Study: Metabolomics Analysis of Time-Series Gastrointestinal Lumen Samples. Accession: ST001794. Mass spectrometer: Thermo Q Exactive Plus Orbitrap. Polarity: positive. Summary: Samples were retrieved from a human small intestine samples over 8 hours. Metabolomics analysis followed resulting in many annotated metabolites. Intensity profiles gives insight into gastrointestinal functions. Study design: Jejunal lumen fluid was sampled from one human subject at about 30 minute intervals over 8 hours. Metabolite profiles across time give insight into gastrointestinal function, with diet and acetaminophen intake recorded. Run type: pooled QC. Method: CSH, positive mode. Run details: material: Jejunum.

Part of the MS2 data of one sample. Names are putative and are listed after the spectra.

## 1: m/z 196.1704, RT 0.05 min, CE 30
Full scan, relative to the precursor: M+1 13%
81.0701	1	C6H9+
84.0446	1	C4H6NO+
95.0861	1	C7H11+
196.1703	100	C12H22NO+ precursor
## 2: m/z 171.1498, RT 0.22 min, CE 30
72.0445	33	C3H6NO+
83.0858	6	C6H11+
89.0712	58	C3H9N2O+
100.1123	6	C6H14N+
111.0923	4	C6H11N2+
144.1075	3
160.8372	4
171.1499	100	C9H19N2O+ precursor
## 3: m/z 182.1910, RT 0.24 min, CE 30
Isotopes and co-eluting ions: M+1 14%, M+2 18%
83.0857	5	C6H11+
100.1123	10	C6H14N+
108.1233	1
139.1236	5
182.1911	100	C12H24N+ precursor
## 4: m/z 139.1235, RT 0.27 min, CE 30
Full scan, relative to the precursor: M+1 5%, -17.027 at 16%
97.0763	7	C5H9N2+
98.0967	10	C6H12N+
104.8609	2
110.0840	3
111.0920	10	C6H11N2+
139.1235	100	C8H15N2+ precursor
## 5: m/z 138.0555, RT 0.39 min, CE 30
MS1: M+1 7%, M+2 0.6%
92.0502	1	C6H6N+
94.0655	7	C6H8N+
96.0448	1	C5H6NO+
110.0606	6	C6H8NO+
138.0556	100	C7H8NO2+ precursor
## 6: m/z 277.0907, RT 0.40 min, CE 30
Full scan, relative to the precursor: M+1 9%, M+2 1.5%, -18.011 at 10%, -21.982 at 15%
115.0370	2	C3H8NaO3+
185.0428	3	C6H10NaO5+
199.0727	1
205.0689	2	C6H14NaO6+
277.0904	100	C9H18NaO8+ precursor
## 7: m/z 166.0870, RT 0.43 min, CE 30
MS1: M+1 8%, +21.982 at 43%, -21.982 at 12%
74.0239	4
103.0545	3	C8H7+
107.0496	1	C7H7O+
120.0606	1
120.0812	100	C8H10N+
124.0875	2
131.0497	4	C9H7O+
149.0607	2	C9H9O2+
166.0871	11	C9H12NO2+ precursor
## 8: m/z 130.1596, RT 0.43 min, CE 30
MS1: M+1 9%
74.0967	23	C4H12N+
84.0446	1
84.0808	1
88.1124	7	C5H14N+
130.1596	100	C8H20N+ precursor
## 9: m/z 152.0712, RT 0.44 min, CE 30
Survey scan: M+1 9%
93.0338	1
110.0605	68	C6H8NO+
111.0446	1
134.0609	1
152.0712	100	C8H10NO2+ precursor
## 10: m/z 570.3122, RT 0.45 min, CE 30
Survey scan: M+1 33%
70.0655	8	C4H8N+
100.0758	2
121.0653	3
161.0972	3
161.1331	8	C12H17+
165.0918	4	C10H13O2+
255.2118	31	C19H27+
273.2236	5
353.1794	21	C19H29O4S+
365.2853	13	C26H37O+
383.2968	5	C26H39O2+
394.3122	22	C27H40NO+
412.3225	80	C27H42NO2+
430.3333	19	C27H44NO3+
454.3341	11
463.2526	13	C26H39O5S+
472.3437	18	C29H46NO4+
490.3553	4	C29H48NO5+
492.2799	12	C27H42NO5S+
510.2902	74	C27H44NO6S+
552.2991	11
570.3118	100	C29H48NO8S+ precursor
## 11: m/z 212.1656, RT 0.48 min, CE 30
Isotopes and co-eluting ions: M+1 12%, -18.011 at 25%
79.0546	4	C6H7+
81.0702	17	C6H9+
83.0858	27	C6H11+
86.0604	4	C4H8NO+
93.0703	16	C7H9+
95.0859	8	C7H11+
97.0652	9	C6H9O+
97.1016	4	C7H13+
100.0760	7	C5H10NO+
107.0860	13	C8H11+
109.1016	4	C8H13+
111.0809	9	C7H11O+
114.0919	7	C6H12NO+
121.1017	8	C9H13+
149.1331	51	C11H17+
159.1177	7	C12H15+
166.1597	60	C11H20N+
167.1437	20	C11H19O+
177.1278	4	C12H17O+
184.1704	17	C11H22NO+
194.1546	4	C12H20NO+
212.1653	100	C12H22NO2+ precursor
## 12: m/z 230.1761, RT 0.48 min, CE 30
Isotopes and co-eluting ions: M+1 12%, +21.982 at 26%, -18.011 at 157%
81.0702	4	C6H9+
83.0858	7	C6H11+
93.0704	4
95.0858	2
97.0652	3
100.0761	2
107.0860	3
109.1016	2
111.0809	3
114.0916	2
121.1019	2
135.1175	1
149.1331	17	C11H17+
159.1174	3
166.1597	20	C11H20N+
167.1437	9	C11H19O+
177.1283	2
184.1703	7	C11H22NO+
194.1549	3
195.1391	1
212.1653	100	C12H22NO2+
213.1493	2
## 13: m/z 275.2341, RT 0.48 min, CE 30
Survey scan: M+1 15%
83.0859	1
149.1330	3
166.1592	5	C11H20N+
167.1430	3
184.1702	3
212.1653	100	C12H22NO2+
230.1763	11	C12H24NO3+
## 14: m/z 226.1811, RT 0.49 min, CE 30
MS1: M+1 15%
79.0546	4	C6H7+
81.0702	20	C6H9+
83.0858	21	C6H11+
93.0702	7	C7H9+
95.0859	17	C7H11+
97.0652	6	C6H9O+
97.1015	13	C7H13+
100.0761	5	C5H10NO+
107.0859	13	C8H11+
109.1017	4	C8H13+
111.0809	6	C7H11O+
114.0918	5	C6H12NO+
121.1017	12	C9H13+
124.1126	6	C8H14N+
138.1282	4	C9H16N+
163.1487	29	C12H19+
173.1331	8	C13H17+
180.1753	55	C12H22N+
181.1593	12	C12H21O+
198.1860	12
208.1703	4	C13H22NO+
226.1810	100	C13H24NO2+ precursor
## 15: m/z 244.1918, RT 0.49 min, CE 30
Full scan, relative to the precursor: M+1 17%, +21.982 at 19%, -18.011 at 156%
81.0701	6	C6H9+
83.0858	6	C6H11+
93.0702	2
95.0858	6	C7H11+
97.0652	2
97.1015	4	C7H13+
100.0760	2
107.0859	4	C8H11+
109.1016	1
111.0809	2
114.0917	2
121.1016	4
124.1125	2
138.1281	2
163.1486	13	C12H19+
173.1331	4	C13H17+
180.1752	23	C12H22N+
181.1592	6	C12H21O+
198.1859	6	C12H24NO+
208.1703	3
226.1808	100	C13H24NO2+
227.1647	2
## 16: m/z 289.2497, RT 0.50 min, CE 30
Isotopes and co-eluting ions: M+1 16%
95.0858	1
107.0860	1
163.1487	4
180.1753	8	C12H22N+
181.1593	2
198.1851	2
208.1712	1
226.1810	100	C13H24NO2+
244.1920	10	C13H26NO3+
245.1754	2
## 17: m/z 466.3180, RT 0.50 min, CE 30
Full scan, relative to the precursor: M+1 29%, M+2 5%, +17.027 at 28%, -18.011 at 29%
76.0396	11	C2H6NO2+
107.0859	3	C8H11+
145.1013	2	C11H13+
147.1173	3	C11H15+
158.0817	9	C7H12NO3+
159.1175	5	C12H15+
185.1337	3	C14H17+
199.1484	6	C15H19+
209.1334	13	C16H17+
211.1487	5	C16H19+
213.1645	9	C16H21+
225.1646	4	C17H21+
227.1438	11	C16H19O+
227.1800	6	C17H23+
229.1601	3	C16H21O+
237.1646	3	C18H21+
241.1959	4	C18H25+
295.2433	4
319.2433	24	C24H31+
337.2539	50	C24H33O+
412.2860	100	C26H38NO3+
430.2967	18	C26H40NO4+
## 18: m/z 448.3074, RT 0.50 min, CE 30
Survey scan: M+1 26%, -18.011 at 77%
76.0396	17	C2H6NO2+
107.0860	5	C8H11+
145.1015	3
158.0817	14	C7H12NO3+
159.1174	6	C12H15+
171.1175	4
185.1332	4	C14H17+
199.1490	8	C15H19+
209.1333	18	C16H17+
211.1488	6	C16H19+
213.1645	11	C16H21+
223.1491	4
225.1649	5	C17H21+
227.1436	16	C16H19O+
227.1801	8	C17H23+
241.1961	5	C18H25+
293.2282	3
295.2430	4	C22H31+
319.2432	29	C24H31+
337.2538	60	C24H33O+
412.2860	100	C26H38NO3+
430.2968	15	C26H40NO4+
## 19: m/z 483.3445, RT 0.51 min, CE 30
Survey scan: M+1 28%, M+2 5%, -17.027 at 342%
76.0395	11	C2H6NO2+
85.0652	2
147.1173	1
158.0819	7	C7H12NO3+
198.1132	2
199.1480	3
202.1355	1
209.1333	9	C16H17+
211.1492	2
213.1650	6	C16H21+
225.1643	2
227.1441	8	C16H19O+
227.1810	6
239.1806	2
295.2421	2
319.2438	21	C24H31+
337.2537	43	C24H33O+
412.2861	100	C26H38NO3+
430.2967	46
448.3091	13
465.2891	3
466.3173	9
## 20: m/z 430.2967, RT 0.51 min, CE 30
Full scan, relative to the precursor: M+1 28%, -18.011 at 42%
76.0396	20	C2H6NO2+
107.0859	6	C8H11+
119.0859	4	C9H11+
133.1017	4	C10H13+
145.1018	5	C11H13+
147.1177	4	C11H15+
158.0817	15	C7H12NO3+
159.1176	8	C12H15+
185.1333	4	C14H17+
199.1488	12	C15H19+
209.1332	20	C16H17+
211.1490	8	C16H19+
213.1645	13	C16H21+
225.1644	6	C17H21+
227.1437	18	C16H19O+
227.1801	9	C17H23+
241.1954	6	C18H25+
295.2433	5	C22H31+
319.2432	33	C24H31+
337.2537	62	C24H33O+
412.2860	100	C26H38NO3+
430.2969	17	C26H40NO4+ precursor
## 21: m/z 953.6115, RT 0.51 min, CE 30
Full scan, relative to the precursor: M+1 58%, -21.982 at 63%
122.0688	1
413.2674	4
470.2888	5	C26H41NNaO5+
488.2997	100	C26H43NNaO6+
## 22: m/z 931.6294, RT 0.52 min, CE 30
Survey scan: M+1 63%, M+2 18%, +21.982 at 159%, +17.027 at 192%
76.0396	7	C2H6NO2+
158.0817	7	C7H12NO3+
159.1175	3
185.1327	2
199.1487	4	C15H19+
209.1333	8	C16H17+
211.1487	2
213.1645	6	C16H21+
223.1490	2
225.1644	2
227.1439	8	C16H19O+
227.1802	4	C17H23+
229.1601	2
241.1954	2
295.2432	2
309.2586	2
319.2433	20	C24H31+
337.2538	41	C24H33O+
412.2860	100	C26H38NO3+
430.2969	45	C26H40NO4+
448.3075	16	C26H42NO5+
466.3177	11	C26H44NO6+
## 23: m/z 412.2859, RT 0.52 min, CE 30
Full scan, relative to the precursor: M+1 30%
76.0396	22	C2H6NO2+
107.0859	7	C8H11+
119.0860	5	C9H11+
145.1018	5	C11H13+
147.1173	5	C11H15+
158.0818	18	C7H12NO3+
159.1175	10	C12H15+
185.1329	6	C14H17+
199.1490	10	C15H19+
209.1333	16	C16H17+
211.1490	8	C16H19+
213.1646	16	C16H21+
223.1489	5	C17H19+
225.1647	8	C17H21+
227.1439	16	C16H19O+
227.1804	11	C17H23+
229.1600	5	C16H21O+
241.1961	7	C18H25+
295.2435	7	C22H31+
319.2432	36	C24H31+
337.2538	70	C24H33O+
412.2861	100	C26H38NO3+ precursor
## 24: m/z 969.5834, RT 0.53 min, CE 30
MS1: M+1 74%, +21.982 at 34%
92.0732	2
100.0002	2
173.1960	2
202.1718	4
340.3395	2
360.0802	2
437.2921	2
496.8683	2
504.2676	100	C33H39KNO+
510.2924	2
522.2712	3
628.9129	3
969.5814	17	C52H86KN2O12+ precursor
## 25: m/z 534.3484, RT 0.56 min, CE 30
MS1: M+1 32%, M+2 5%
81.0705	4	C6H9+
95.0860	1
105.0704	2
145.1024	2
147.1177	2
159.1180	3
161.1335	2
197.9165	6
199.1490	2
213.1645	8	C16H21+
215.1809	1
227.1804	5	C17H23+
241.1959	4	C18H25+
253.1973	5
255.2122	7	C19H27+
365.3213	18
383.3319	60
401.3431	49
419.3530	1
454.3916	7	C27H52NO4+
463.2892	100	C27H43O4S+
481.2995	31	C27H45O5S+

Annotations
1 (196.1704): Composition C12H22NO+; not identified further.
2 (171.1498): C9H19N2O+; most likely C9H18N2O as [M+H]+. No structure assigned.
Chance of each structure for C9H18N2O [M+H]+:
14% 3-Cyclohexyl-1,1-dimethylurea, CN(C)C(=O)NC1CCCCC1
86% other
3 (182.1910): Composition C12H24N+; not identified further.
4 (139.1235): Composition C8H15N2+; not identified further.
5 (138.0555): Composition C7H8NO2+; not identified further.
6 (277.0907): C9H18NaO8+; most likely C9H18O8 as [M+Na]+. No structure assigned.
Chance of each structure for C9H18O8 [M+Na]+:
40% OCC(O)COC1OC(CO)C(O)C(O)C1O
26% 2-(alpha-galactosyl)glycerol, OCC(CO)OC1OC(CO)C(O)C(O)C1O
4% 1-O-glyceryl beta-galactofuranoside, OCC(O)COC1OC(C(O)CO)C(O)C1O
30% other
7 (166.0870): [M+H]+ of Phenylalanine (C9H11NO2); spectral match. c1cccc(CC(N)C(=O)O)c1 A positional isomer or stereoisomer could give the same spectrum.
8 (130.1596): Composition C8H20N+; not identified further.
9 (152.0712): [M+H]+ of C8H9NO2: Acetaminophen, CC(=O)Nc1ccc(O)cc1.
Chance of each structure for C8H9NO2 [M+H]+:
92% Acetaminophen, CC(=O)Nc1ccc(O)cc1
8% other
10 (570.3122): C29H48NO8S+; most likely C29H47NO8S as [M+H]+. No structure assigned. Class: Steroids and steroid derivatives.
11 (212.1656): Composition C12H22NO2+; not identified further.
12 (230.1761): C12H24NO3+; most likely C12H23NO3 as [M+H]+. No structure assigned.
Chance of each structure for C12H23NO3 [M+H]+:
21% 12-amino-12-oxododecanoic acid, NC(=O)CCCCCCCCCCC(=O)O (in silico)
79% other
13 (275.2341): C14H31N2O3+; most likely C14H27NO3 as [M+NH4]+. No structure assigned.
Chance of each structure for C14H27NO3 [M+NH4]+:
25% 12-(dimethylamino)-12-oxododecanoic acid, CN(C)C(=O)CCCCCCCCCCC(=O)O
21% 12-(ethylamino)-12-oxododecanoic acid, CCNC(=O)CCCCCCCCCCC(=O)O
3% N-Lauroylglycine, CCCCCCCCCCCC(=O)NCC(=O)O
51% other
14 (226.1811): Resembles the [M+H-H2O]+ spectrum of Brassylic acid (O=C(O)CCCCCCCCCCCC(=O)O, m/z 227.1642); the precursor differs by +HN -O. That gives C13H24NO2+. Most simply O replaced by NH (such as acid to amide), position undetermined. Treat the relationship as a lead only. Co-elutes with 15, which gives this ion as a fragment: possibly formed in the source.
15 (244.1918): C13H26NO3+; most likely C13H25NO3 as [M+H]+. No structure assigned. Class: Fatty Acyls.
Chance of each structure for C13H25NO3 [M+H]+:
21% 13-amino-13-oxotridecanoic acid, NC(=O)CCCCCCCCCCCC(=O)O (in silico)
79% other
16 (289.2497): Best ion formula, uncertain: C15H33N2O3+.
17 (466.3180): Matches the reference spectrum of glycocholic acid. Formula C26H43NO6, ion [M+H]+, structure CC(CCC(=O)NCC(=O)O)C1CCC2C3C(O)CC4CC(O)CCC4(C)C3CC(O)C12C. Regioisomers cannot be ruled out by MS2.
18 (448.3074): Composition C26H42NO5+; not identified further.
19 (483.3445): Tentative: glycocholic acid (C26H43NO6, [M+NH4]+), CC(CCC(=O)NCC(=O)O)C1CCC2C3C(O)CC4CC(O)CCC4(C)C3CC(O)C12C, or a close isomer.
20 (430.2967): Composition C26H40NO4+; not identified further.
21 (953.6115): Composition C52H86N2NaO12+; not identified further.
22 (931.6294): Composition C52H87N2O12+; not identified further.
Chance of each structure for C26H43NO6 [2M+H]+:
30% glycocholic acid, CC(CCC(=O)NCC(=O)O)C1CCC2C3C(O)CC4CC(O)CCC4(C)C3CC(O)C12C
8% CC(CCC(=O)NCC(=O)O)C1CCC2C3(O)CCC4CC(O)CCC4(C)C3CC(O)C12C
5% glycohyocholic acid, CC(CCC(=O)NCC(=O)O)C1CCC2C3C(O)C(O)C4CC(O)CCC4(C)C3CCC12C
57% other
23 (412.2859): Composition C26H38NO3+; not identified further. Class: Steroids and steroid derivatives. Possibly formed in the source.
24 (969.5834): Composition C52H86KN2O12+; not identified further. Another ion of the same compound would help confirm this.
25 (534.3484): C27H52NO7S+; most likely C27H48O7S as [M+NH4]+. No structure assigned.
Chance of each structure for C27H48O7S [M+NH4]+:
13% CC(CCCC(C)C1CCC2C3C(O)CC4CC(O)CCC4(C)C3CC(O)C12C)COS(=O)(=O)O (in silico)
87% other
